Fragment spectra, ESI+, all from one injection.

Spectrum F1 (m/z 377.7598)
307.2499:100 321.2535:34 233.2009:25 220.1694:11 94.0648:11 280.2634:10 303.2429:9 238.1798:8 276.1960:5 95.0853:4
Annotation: Unknown. RT 20.2 min.

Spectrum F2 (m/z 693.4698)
521.4562:100[C33H61O4+] 95.0855:21[C7H11+] 109.1012:13[C8H13+] 81.0698:11[C6H9+] 83.0854:10[C6H11+] 97.1012:10[C7H13+] 550.4907:10 121.1009:9 135.1172:8[C10H15+] 211.2052:8[C14H27O+]
Annotation: Ion C36H70O10P+, likely [M+H]+ of C36H69O10P; structure open. Estimated probability 0.99. RT 17.6 min.

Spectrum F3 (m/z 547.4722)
547.4714:100[C35H63O4+ precursor] 95.0854:27[C7H11+] 81.0698:26[C6H9+] 121.1012:19 83.0854:19[C6H11+] 93.0698:16[C7H9+] 135.1171:15[C10H15+] 97.1011:12[C7H13+] 107.0855:11[C8H11+] 109.1013:11[C8H13+]
Annotation: Composition C35H63O4+; not identified further. Estimated probability 0.99. RT 17.9 min.

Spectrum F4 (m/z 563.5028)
563.5034:100[C36H67O4+ precursor] 95.0857:24[C7H11+] 81.0697:15[C6H9+] 109.1018:10[C8H13+] 69.0700:4[C5H9+]
Annotation: Composition C36H67O4+; not identified further. Estimated probability 0.91. RT 21.1 min.

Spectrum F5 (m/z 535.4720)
535.4713:100[C34H63O4+ precursor] 95.0852:28[C7H11+] 81.0695:19[C6H9+] 269.2478:17[C17H33O2+] 83.0852:15[C6H11+] 237.2215:14[C16H29O+] 109.1009:13[C8H13+] 121.1011:12 135.1167:11[C10H15+] 219.2112:11[C16H27+]
Annotation: Composition C34H63O4+; not identified further. Estimated probability 0.91. RT 18.1 min.

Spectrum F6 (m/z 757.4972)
195.0029:100[C3H9NaO6P+] 757.4979:47[C39H75NaO10P+ precursor] 118.0863:25 755.5128:17 613.4936:11 95.0855:7[C7H11+] 83.0852:6[C6H11+] 321.2524:6 123.1171:5[C9H15+]
Annotation: Ion formula probably C39H75NaO10P+. RT 20.6 min.

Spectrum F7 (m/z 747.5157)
575.5038:100[C37H67O4+] 95.0854:20[C7H11+] 121.1013:13 135.1170:12[C10H15+] 83.0854:12[C6H11+] 81.0699:12[C6H9+] 109.1014:12[C8H13+] 97.1011:12[C7H13+] 311.2588:11[C19H35O3+] 237.2219:8[C16H29O+]
Annotation: Ion formula probably C40H76O10P+. RT 19.0 min.

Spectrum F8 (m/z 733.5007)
561.4880:100[C36H65O4+] 95.0854:17[C7H11+] 121.1010:13 81.0696:12[C6H9+] 135.1170:12[C10H15+] 83.0853:11[C6H11+] 97.1010:11[C7H13+] 109.1011:10[C8H13+] 311.2589:9[C19H35O3+] 149.1328:7[C11H17+]
Annotation: Ion C39H74O10P+, likely [M+H]+ of C39H73O10P; structure open. Likely class: Glycerophospholipids. Estimated probability 1.00. RT 18.2 min.

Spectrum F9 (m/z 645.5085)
645.5091:100[C40H69O6+ precursor] 289.2162:74[C19H29O2+] 315.2350:43 625.4846:30 95.0858:22[C7H11+] 165.1278:17[C11H17O+] 287.2032:16 97.1013:15[C7H13+] 339.2896:14[C21H39O3+] 311.2581:14[C19H35O3+]
Annotation: Composition C40H69O6+; not identified further. Estimated probability 0.92. RT 20.7 min.

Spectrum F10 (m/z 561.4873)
561.4863:100[C36H65O4+ precursor] 95.0855:21[C7H11+] 81.0697:16[C6H9+] 121.1011:10 109.1012:9[C8H13+] 135.1169:9[C10H15+] 97.1009:9[C7H13+] 69.0693:6[C5H9+] 149.1325:5[C11H17+]
Annotation: Composition C36H65O4+; not identified further. Estimated probability 0.99. RT 18.4 min.

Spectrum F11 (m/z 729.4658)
195.0032:100[C3H9NaO6P+] 729.4666:50[C37H71NaO10P+ precursor] 561.4866:19 95.0855:8[C7H11+] 81.0697:5[C6H9+] 121.1014:5 135.1169:5[C10H15+] 535.4711:5
Annotation: Ion C37H71NaO10P+, likely [M+Na]+ of C37H71O10P; structure open. Estimated probability 0.97. RT 18.2 min.

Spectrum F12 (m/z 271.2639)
271.2632:100[C17H35O2+ precursor] 219.2113:16[C16H27+ loss of CH8O2] 83.0854:14[C6H11+] 237.2217:14[C16H29O+ loss of CH6O] 93.0700:13[C7H9+] 121.1013:11 103.0761:11[C5H11O2+] 135.1172:8[C10H15+] 111.0802:7[C7H11O+] 69.0698:6[C5H9+]
Annotation: Ion C17H35O2+, likely [M+H]+ of C17H34O2; structure open. Estimated probability 0.94. RT 25.4 min.

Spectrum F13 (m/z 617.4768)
617.4759:100[C38H65O6+ precursor] 289.2162:90[C19H29O2+] 165.1273:20[C11H17O+] 163.1118:20[C11H15O+] 311.2582:16[C19H35O3+] 95.0850:14[C7H11+] 121.1011:13 81.0697:13[C6H9+] 191.1428:11[C13H19O+] 261.2212:10[C18H29O+]
Annotation: Ion C38H65O6+; neutral C38H64O6, RDBE 7; structure open. RT 20.0 min.

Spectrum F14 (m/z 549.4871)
549.4869:100[C35H65O4+ precursor] 95.0852:26[C7H11+] 81.0695:19[C6H9+] 83.0853:13[C6H11+] 109.1009:12[C8H13+] 121.1009:9 85.1010:9[C6H13+] 97.1010:9[C7H13+] 93.0698:8[C7H9+] 135.1164:7[C10H15+]
Annotation: Composition C35H65O4+; not identified further. Estimated probability 1.00. RT 18.7 min.

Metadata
Species: Vibrio
Mass spectrometer: impact II
Study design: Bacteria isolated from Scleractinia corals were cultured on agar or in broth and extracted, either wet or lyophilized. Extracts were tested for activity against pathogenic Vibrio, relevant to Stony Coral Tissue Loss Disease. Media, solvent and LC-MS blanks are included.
Sample metadata: medium: agar; strain: Of5-H9; extract: Lyophilized
Dataset: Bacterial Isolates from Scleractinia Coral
